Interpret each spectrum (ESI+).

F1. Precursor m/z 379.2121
81.0701 48 C6H9+
95.0858 50 C7H11+
107.0856 60 C8H11+
109.1013 48 C8H13+
119.0857 55 C9H11+
121.1012 50 C9H13+
135.0807 51 C9H11O+
269.1540 61 C18H21O2+ (loss of C3H10O4)
301.1804 47 C19H25O3+ (loss of C2H6O3)
311.1651 50 C20H23O3+ (loss of CH8O3)
329.1754 61 C20H25O4+ (loss of CH6O2)
344.1651 62
361.2020 100 C21H29O5+ (loss of H2O)
379.2124 48 C21H31O6+ precursor
Annotation: Composition C21H31O6+; not identified further. Eluted at 8.5 min.

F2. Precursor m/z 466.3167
95.0856 27 C7H11+
107.0856 31 C8H11+
109.1013 41 C8H13+
119.0856 25 C9H11+
121.1013 37 C9H13+
133.1012 37 C10H13+
135.1169 40 C10H15+
147.1170 30 C11H15+
159.1171 35 C12H15+
161.1327 41 C12H17+
173.1326 28 C13H17+
187.1483 31 C14H19+
430.2959 39 C26H40NO4+ (loss of 2 H2O)
466.3173 100 C26H44NO6+ precursor
Annotation: Composition C26H44NO6+; not identified further. Eluted at 8.5 min.

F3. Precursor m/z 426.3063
83.0857 13 C6H11+
89.0598 15 C4H9O2+
99.0441 9 C5H7O2+
111.0806 11 C7H11O+
117.0547 75 C5H9O3+
121.1013 9 C9H13+
133.0860 16 C6H13O3+
139.1118 43 C9H15O+
143.1068 14 C8H15O2+
155.1068 100 C9H15O2+
161.0812 8 C7H13O4+
171.1381 48 C10H19O2+
183.1381 12 C11H19O2+
267.1440 8 C11H23O7+ (loss of C9H21NO)
Annotation: Likely formula C20H40O8 ([M+NH4]+, ion C20H44NO8+). Eluted at 8.5 min.

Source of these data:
Source given for the study: Ocean Environmental Samples
Instrument: Q Exactive
Study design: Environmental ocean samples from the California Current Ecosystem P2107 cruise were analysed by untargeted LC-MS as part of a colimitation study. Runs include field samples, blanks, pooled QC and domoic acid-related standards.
Sample: method: Q Exactive
Data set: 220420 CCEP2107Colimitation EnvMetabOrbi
